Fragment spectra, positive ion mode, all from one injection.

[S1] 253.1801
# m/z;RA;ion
55.0551;1220;C4H7+
67.0552;1390;C5H7+
69.0708;790;C5H9+
79.0550;3081;C6H7+
81.0706;10000;C6H9+
83.0860;760;C6H11+
91.0548;830;C7H7+
93.0705;1650;C7H9+
95.0861;2230;C7H11+
98.9847;6831;
105.0704;1250;C8H9+
107.0861;2390;C8H11+
109.0652;6108;C7H9O+
109.1013;770;C8H13+
119.0859;2111;C9H11+
121.1016;1420;C9H13+
123.0805;560;C8H11O+
133.1013;1290;C10H13+
147.1169;690;C11H15+
199.1484;680;C15H19+
203.1794;580;
235.1693;4729;C15H23O2+
Identity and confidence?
Composition C15H25O3+; not identified further. Energy setting: 27.5.

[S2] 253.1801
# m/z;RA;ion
67.0551;3450;C5H7+
69.0708;1880;C5H9+
71.0500;1980;C4H7O+
79.0550;3259;C6H7+
81.0706;4331;C6H9+
91.0548;3630;C7H7+
93.0705;4050;C7H9+
95.0497;7061;C6H7O+
95.0861;2881;C7H11+
97.0654;3811;C6H9O+
98.9847;2690;
105.0703;3279;C8H9+
107.0496;3401;C7H7O+
107.0859;2030;C8H11+
119.0858;2690;C9H11+
133.0649;1930;C9H9O+
161.1327;1960;C12H17+
163.1117;1530;C11H15O+
179.1431;5381;C12H19O+
185.1327;1689;C14H17+
203.1434;2271;C14H19O+
221.1537;10000;C14H21O2+
Which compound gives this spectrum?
Likely formula C15H24O3 ([M+H]+, ion C15H25O3+). Energy setting: 27.5.

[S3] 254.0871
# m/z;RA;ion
56.9657;740;
71.0135;4709;C3H3O2+
75.0447;940;C3H7O2+
86.0969;910;
98.9849;640;
101.0238;460;C4H5O3+
103.0392;1720;C4H7O3+
127.0030;480;C5H3O4+
129.0187;540;C5H5O4+
131.0341;4370;C5H7O4+
133.0499;640;C5H9O4+
141.0185;650;C6H5O4+
145.0499;1250;C6H9O4+
157.0496;1920;C7H9O4+
159.0289;10000;C6H7O5+
176.0565;460;C6H10NO5+
186.0979;510;
191.0553;1570;C7H11O6+
214.0926;770;
219.0499;8398;C8H11O7+
232.1033;1100;
237.0610;520;C8H13O8+
Best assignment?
Likely formula C8H12O8 ([M+NH4]+, ion C8H16NO8+). Energy setting: 27.5.
Candidates for C8H12O8 [M+NH4]+, with the chance of each: COC(=O)C(O)C(O)(CC(=O)O)C(=O)OC (11%); COC(=O)C1OC(O)C(O)OC1C(=O)OC (in silico) (4%); other (85%)

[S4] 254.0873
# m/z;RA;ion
56.9658;900;
61.0294;740;C2H5O2+
71.0135;800;C3H3O2+
75.0449;1550;C3H7O2+
87.0447;370;
89.0239;260;
98.9847;2749;
103.0395;2000;C4H7O3+
131.0342;520;C5H7O4+
140.9862;320;
158.9968;270;
159.0290;5361;C6H7O5+
186.9916;590;
187.0242;380;
188.9248;340;
195.1131;350;
205.0022;630;
219.0501;10000;C8H11O7+
220.0536;200;
230.9818;450;
248.9915;700;
Annotation?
Likely formula C8H12O8 ([M+NH4]+, ion C8H16NO8+). Energy setting: 27.5.
Candidates for C8H12O8 [M+NH4]+, with the chance of each: COC(=O)C(O)C(O)(C(=O)OC)C(=O)OC (in silico) (13%); COC(=O)C(O)C(O)(CC(=O)O)C(=O)OC (9%); other (78%)

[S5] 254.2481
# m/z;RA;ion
55.0551;2380;C4H7+
57.0708;890;C4H9+
67.0551;2200;C5H7+
69.0707;2350;C5H9+
70.0660;1220;C4H8N+
72.0452;1320;C3H6NO+
79.0549;1040;C6H7+
81.0706;3120;C6H9+
83.0862;1429;C6H11+
85.0655;710;C5H9O+
86.0608;610;C4H8NO+
93.0705;1470;C7H9+
95.0861;2400;C7H11+
96.0812;670;C6H10N+
97.0654;650;C6H9O+
97.1019;810;C7H13+
107.0862;920;C8H11+
109.1017;720;C8H13+
121.1015;730;C9H13+
135.1168;790;C10H15+
236.2372;5269;C16H30N+
254.2480;10000;precursor
Annotation?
Likely formula C16H31NO ([M+H]+, ion C16H32NO+). Energy setting: 27.5.

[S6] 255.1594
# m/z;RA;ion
57.0344;1050;C3H5O+
67.0551;880;C5H7+
69.0707;440;C5H9+
71.0500;10000;C4H7O+
79.0550;810;C6H7+
81.0707;710;C6H9+
83.0863;360;
85.0291;5508;C4H5O2+
91.0549;320;
93.0705;1150;C7H9+
95.0862;1630;C7H11+
97.0653;380;
98.9847;750;
107.0861;650;C8H11+
109.1017;360;
121.1016;520;C9H13+
135.1170;1240;C10H15+
139.1118;460;C9H15O+
153.1275;2111;C10H17O+
163.1124;310;
181.1225;900;C11H17O2+
255.1590;1670;precursor
Best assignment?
Composition C14H23O4+; not identified further. Energy setting: 27.5.

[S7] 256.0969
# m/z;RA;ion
91.0547;50;C7H7+
106.0656;160;C7H8N+
107.0496;90;C7H7O+
116.0499;270;C8H6N+
119.0495;100;C8H7O+
120.0445;50;C7H6NO+
134.0602;430;C8H8NO+
135.0441;400;C8H7O2+
137.0597;100;C8H9O2+
144.0446;70;C9H6NO+
146.0599;50;C9H8NO+
162.0551;840;C9H8NO2+
239.0704;50;C15H11O3+
241.0735;270;C14H11NO3+•
256.0968;10000;precursor
Annotation?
Likely formula C15H13NO3 ([M+H]+, ion C15H14NO3+). Energy setting: 27.5.
Candidates for C15H13NO3 [M+H]+, with the chance of each: Oc1ccc(C2=NCCc3cc(O)c(O)cc32)cc1 (in silico) (18%); 3-(4-hydroxyphenyl)-2-methyl-2H-1,4-benzoxazin-7-ol, CC1Oc2cc(O)ccc2N=C1c1ccc(O)cc1 (4%); other (78%)

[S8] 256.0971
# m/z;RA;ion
79.0548;50;C6H7+
98.9758;80;
106.0655;170;C7H8N+
107.0496;70;C7H7O+
109.0650;50;C7H9O+
116.0498;250;C8H6N+
119.0492;90;C8H7O+
120.0449;50;C7H6NO+
134.0602;380;C8H8NO+
135.0442;330;C8H7O2+
137.0600;70;C8H9O2+
144.0442;60;C9H6NO+
146.0600;60;C9H8NO+
162.0551;770;C9H8NO2+
241.0733;260;C14H11NO3+•
256.0968;10000;precursor
What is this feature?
Likely formula C15H13NO3 ([M+H]+, ion C15H14NO3+). Energy setting: 27.5.
Candidates for C15H13NO3 [M+H]+, with the chance of each: Oc1ccc(C2=NCCc3cc(O)c(O)cc32)cc1 (in silico) (18%); 3-(4-hydroxyphenyl)-2-methyl-2H-1,4-benzoxazin-7-ol, CC1Oc2cc(O)ccc2N=C1c1ccc(O)cc1 (4%); other (78%)

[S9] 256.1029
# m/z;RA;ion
55.0187;490;C3H3O+
57.0344;920;C3H5O+
59.0500;260;
69.0343;270;
71.0135;290;
73.0292;490;C3H5O2+
85.0291;420;C4H5O2+
87.0447;400;C4H7O2+
101.0238;740;C4H5O3+
115.0393;1060;C5H7O3+
118.0351;320;
124.0395;10000;
124.0871;280;
129.0185;1050;C5H5O4+
133.0497;590;C5H9O4+
143.0340;550;C6H7O4+
157.0133;750;C6H5O5+
161.0444;850;C6H9O5+
171.0290;280;
189.0393;2400;C7H9O6+
203.0551;810;C8H11O6+
212.0406;300;
Which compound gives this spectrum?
Composition C8H18NO8+; not identified further. Energy setting: 27.5.

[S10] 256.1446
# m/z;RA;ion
55.0551;1190;C4H7+
73.0656;400;C4H9O+
98.9758;500;
116.9864;350;
134.9967;180;
167.0604;420;C11H7N2+
175.0979;260;
184.0871;8179;C11H10N3+
185.0711;450;C11H9N2O+
209.0592;310;
256.1445;10000;precursor
Identity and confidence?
Likely formula C15H17N3O ([M+H]+, ion C15H18N3O+). Energy setting: 27.5.

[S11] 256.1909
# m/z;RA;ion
55.0551;1060;C4H7+
60.0452;4160;
67.0550;4641;C5H7+
69.0706;900;C5H9+
71.0499;1331;C4H7O+
79.0549;4299;C6H7+
81.0706;4700;C6H9+
91.0548;3960;C7H7+
93.0704;3430;C7H9+
95.0860;2120;C7H11+
98.9759;1180;
105.0702;2400;C8H9+
107.0859;1949;C8H11+
117.0704;990;C9H9+
119.0857;1620;C9H11+
131.0858;1810;C10H11+
133.1012;1160;C10H13+
208.1687;930;
220.1696;2729;C14H22NO+
226.1808;1360;C13H24NO2+
238.1801;4199;C14H24NO2+
256.1907;10000;precursor
What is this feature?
Composition C14H26NO3+; not identified further. Energy setting: 27.5.

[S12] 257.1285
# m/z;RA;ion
92.0500;530;C6H6N+
98.9758;1801;
116.9862;1230;
134.9966;570;
184.1121;730;C13H14N+
186.1148;790;C12H14N2+•
197.0838;760;C13H11NO+•
199.0858;700;
200.0942;1860;C12H12N2O+•
201.1387;1150;C13H17N2+
212.1075;1260;C14H14NO+
213.0662;1060;C12H9N2O2+
213.1015;1020;
214.1084;1000;
227.0817;990;C13H11N2O2+
228.0887;2871;C13H12N2O2+•
229.0977;2410;C13H13N2O2+
229.1333;4290;C14H17N2O+
240.1028;550;C15H14NO2+
241.0970;2190;C14H13N2O2+
242.1050;3889;C14H14N2O2+•
257.1285;10000;precursor
Annotation?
Composition C15H17N2O2+; not identified further. Energy setting: 27.5.

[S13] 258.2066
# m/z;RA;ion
55.0551;1899;C4H7+
60.0453;4470;C2H6NO+
67.0551;3589;C5H7+
69.0707;1220;C5H9+
71.0500;980;C4H7O+
72.0452;1340;C3H6NO+
79.0549;2220;C6H7+
81.0705;4031;C6H9+
83.0861;1000;C6H11+
91.0548;1610;C7H7+
93.0705;2430;C7H9+
95.0861;4280;C7H11+
97.0653;1080;C6H9O+
97.1017;1010;C7H13+
107.0859;1270;C8H11+
119.0859;1300;C9H11+
121.1015;960;C9H13+
210.1854;1130;C13H24NO+
222.1852;2080;C14H24NO+
228.1960;1331;C13H26NO2+
240.1958;4189;C14H26NO2+
258.2064;10000;precursor
Which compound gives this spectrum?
Composition C14H28NO3+; not identified further. Energy setting: 27.5.

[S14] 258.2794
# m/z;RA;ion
55.0551;1090;C4H7+
57.0708;760;C4H9+
58.0660;430;C3H8N+
69.0707;1170;C5H9+
71.0863;360;
83.0862;820;C6H11+
97.1017;650;C7H13+
240.2686;10000;C16H34N+
241.2731;360;
258.2793;4519;precursor
Annotation?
Likely formula C16H35NO ([M+H]+, ion C16H36NO+). Energy setting: 27.5.
Candidates for C16H35NO [M+H]+, with the chance of each: 1-aminohexadecan-2-ol, CCCCCCCCCCCCCCC(O)CN (22%); CCCCCCCCCCCCC(O)CCCN (in silico) (3%); other (75%)

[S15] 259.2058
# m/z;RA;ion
69.0707;5669;C5H9+
71.0499;3799;C4H7O+
81.0704;3181;C6H9+
85.0654;2480;C5H9O+
93.0706;2480;C7H9+
95.0861;3140;C7H11+
105.0704;5278;C8H9+
107.0859;5479;C8H11+
111.0809;2419;C7H11O+
119.0859;9839;C9H11+
123.1172;2749;C9H15+
133.1014;5361;C10H13+
135.0806;2549;C9H11O+
145.1013;5068;C11H13+
147.1170;4270;C11H15+
159.1168;5132;C12H15+
161.1326;7471;C12H17+
171.1171;2930;C13H15+
175.1481;10000;C13H19+
185.1326;2440;C14H17+
201.1644;2739;C15H21+
259.2056;6021;precursor
Identity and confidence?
Composition C18H27O+; not identified further. Class: Prenol lipids. Energy setting: 27.5.

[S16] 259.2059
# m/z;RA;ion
55.0552;2321;C4H7+
69.0707;6348;C5H9+
71.0500;5020;C4H7O+
81.0706;3669;C6H9+
85.0655;2590;C5H9O+
91.0548;2871;C7H7+
93.0705;3469;C7H9+
95.0861;3730;C7H11+
105.0704;5801;C8H9+
107.0859;4170;C8H11+
111.0809;3320;C7H11O+
119.0858;10000;C9H11+
123.1172;3120;C9H15+
131.0858;3049;C10H11+
133.1013;7681;C10H13+
145.1013;5981;C11H13+
147.1169;3740;C11H15+
159.1169;4231;C12H15+
161.1326;7471;C12H17+
175.1483;8979;C13H19+
201.1639;2400;C15H21+
259.2060;5630;precursor
Best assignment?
Composition C18H27O+; not identified further. Class: Prenol lipids. Energy setting: 27.5.

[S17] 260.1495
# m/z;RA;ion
56.0502;230;
57.0708;560;C4H9+
60.0451;240;
67.0551;530;C5H7+
84.0451;6631;C4H6NO+
85.1018;1700;C6H13+
86.0969;230;
93.0707;240;
95.0861;4641;C7H11+
102.0554;3091;C4H8NO2+
113.0964;1670;C7H13O+
130.0500;6509;C5H8NO3+
148.0604;10000;C5H10NO4+
172.9432;250;
236.9865;240;
260.1483;440;precursor
What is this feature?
Likely formula C12H21NO5 ([M+H]+, ion C12H22NO5+). Class: Carboxylic acids and derivatives. Energy setting: 27.5.
Candidates for C12H21NO5 [M+H]+, with the chance of each: CC(C)CCCC(=O)NC(CCC(=O)O)C(=O)O (in silico) (13%); Glu-C7:0, CCCCCCC(=O)NC(CCC(=O)O)C(=O)O (in silico) (4%); CCC(C)CCC(=O)NC(CCC(=O)O)C(=O)O (in silico) (3%); other (80%)

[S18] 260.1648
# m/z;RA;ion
56.0504;2070;C3H6N+
57.0344;3169;C3H5O+
70.0658;2230;C4H8N+
74.0608;6099;C3H8NO+
79.0549;1860;C6H7+
82.0658;3850;C5H8N+
91.0184;6548;
91.0547;2720;C7H7+
100.0762;3391;C5H10NO+
115.0546;3311;C9H7+
128.0623;6631;C10H8+•
129.0698;1780;C10H9+
141.0698;2510;C11H9+
144.0523;1429;
152.0621;7192;
153.0700;2440;
165.0700;5962;C13H9+
167.0854;2120;C13H11+
191.0855;2720;
224.1428;3159;C16H18N+
242.1541;9502;C16H20NO+
260.1640;10000;precursor
Annotation?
Likely formula C16H21NO2 ([M+H]+, ion C16H22NO2+). Energy setting: 27.5.

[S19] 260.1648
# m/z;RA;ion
58.0660;1810;C3H8N+
74.0609;850;C3H8NO+
79.0550;960;C6H7+
82.0658;720;C5H8N+
91.0185;1920;
91.0548;1470;C7H7+
100.0763;710;C5H10NO+
115.0546;4351;C9H7+
128.0623;3350;C10H8+•
129.0703;1490;C10H9+
141.0700;3640;C11H9+
142.0780;950;C11H10+•
148.0757;1090;C9H10NO+
152.0622;2190;
153.0698;1520;
165.0701;1970;C13H9+
172.9431;900;
190.9533;700;
191.0847;810;
224.1432;910;C16H18N+
242.1542;2020;C16H20NO+
260.1646;10000;precursor
Identity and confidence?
Likely formula C16H21NO2 ([M+H]+, ion C16H22NO2+). Energy setting: 27.5.

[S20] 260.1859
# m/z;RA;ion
70.0659;10000;C4H8N+
242.1750;1110;C13H24NO3+
260.1855;430;precursor
Annotation?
Composition C13H26NO4+; not identified further. Energy setting: 27.5.

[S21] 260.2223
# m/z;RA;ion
55.0551;200;C4H7+
56.0503;340;C3H6N+
58.0661;130;C3H8N+
67.0550;250;C5H7+
69.0706;270;C5H9+
70.0659;530;C4H8N+
74.0608;830;C3H8NO+
81.0706;320;C6H9+
82.0656;180;C5H8N+
93.0706;140;C7H9+
94.0657;910;C6H8N+
95.0859;230;C7H11+
114.0918;160;C6H12NO+
146.0812;420;C6H12NO3+
172.1703;200;C10H22NO+
172.9432;130;
190.9535;130;
206.1904;140;C14H24N+
224.2011;720;C14H26NO+
236.9859;250;
242.2118;760;C14H28NO2+
260.2222;10000;precursor
Annotation?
Likely formula C14H29NO3 ([M+H]+, ion C14H30NO3+). Energy setting: 27.5.

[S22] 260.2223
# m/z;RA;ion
55.0551;510;C4H7+
57.0343;390;C3H5O+
60.0453;1570;C2H6NO+
67.0550;660;C5H7+
69.0707;960;C5H9+
71.0500;380;C4H7O+
81.0707;770;C6H9+
91.0547;370;C7H7+
94.0657;510;C6H8N+
95.0860;990;C7H11+
109.1016;380;C8H13+
115.0545;610;
145.0650;480;
152.0619;370;
165.0703;440;
186.1854;3379;C11H24NO+
194.1907;760;C13H24N+
224.2009;1450;C14H26NO+
242.1548;390;
242.2115;1500;C14H28NO2+
242.2480;770;
260.2221;10000;precursor
What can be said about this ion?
Likely formula C14H29NO3 ([M+H]+, ion C14H30NO3+). Energy setting: 27.5.
Candidates for C14H29NO3 [M+H]+, with the chance of each: 2-(hydroxymethyl)-5-nonylpyrrolidine-3,4-diol, CCCCCCCCCC1NC(CO)C(O)C1O (12%); other (88%)

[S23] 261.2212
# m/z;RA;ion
55.0551;880;C4H7+
67.0551;3049;C5H7+
69.0706;1150;C5H9+
79.0549;4460;C6H7+
81.0705;3611;C6H9+
91.0548;2150;C7H7+
93.0704;6011;C7H9+
95.0860;2710;C7H11+
105.0702;1379;C8H9+
107.0859;3950;C8H11+
109.1015;1080;C8H13+
119.0858;1140;C9H11+
121.1014;3250;C9H13+
131.0856;1150;C10H11+
133.1012;1030;C10H13+
135.1169;2739;C10H15+
145.1012;1120;C11H13+
149.1325;2220;C11H17+
161.1326;910;C12H17+
163.1482;1230;C12H19+
243.2107;2120;C18H27+
261.2213;10000;precursor
Annotation?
Composition C18H29O+; not identified further. Energy setting: 27.5.

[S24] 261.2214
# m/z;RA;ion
55.0551;1040;C4H7+
67.0550;3369;C5H7+
69.0707;980;C5H9+
79.0549;4880;C6H7+
81.0705;3840;C6H9+
91.0548;2400;C7H7+
93.0704;6670;C7H9+
95.0860;2549;C7H11+
105.0703;1689;C8H9+
107.0859;4160;C8H11+
109.1015;1030;C8H13+
119.0857;1260;C9H11+
121.1014;3530;C9H13+
131.0856;1320;C10H11+
133.1012;1060;C10H13+
135.1169;3069;C10H15+
145.1011;1040;C11H13+
147.1169;1010;C11H15+
149.1326;2111;C11H17+
163.1480;1250;C12H19+
243.2108;2180;C18H27+
261.2212;10000;precursor
Which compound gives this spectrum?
Composition C18H29O+; not identified further. Energy setting: 27.5.

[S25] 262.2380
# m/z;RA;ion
55.0551;460;C4H7+
57.0343;170;C3H5O+
58.0661;1010;C3H8N+
67.0551;850;C5H7+
69.0707;540;C5H9+
70.0659;430;C4H8N+
74.0609;230;C3H8NO+
79.0550;240;C6H7+
81.0706;880;C6H9+
83.0863;310;C6H11+
93.0706;280;C7H9+
95.0861;1470;C7H11+
96.0813;150;C6H10N+
104.9927;500;
107.0860;150;C8H11+
109.1018;440;C8H13+
121.1015;130;C9H13+
135.1171;120;C10H15+
208.2061;1060;C14H26N+
226.2165;1240;C14H28NO+
244.2275;850;C14H30NO2+
262.2379;10000;precursor
Annotation?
Likely formula C14H31NO3 ([M+H]+, ion C14H32NO3+). Energy setting: 27.5.

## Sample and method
Study organism: Sagittaria trifolia
Acquired on: Q Exactive
Title: Reference metabolome of Sagittaria trifolia, several tissues, redundant spectra removed
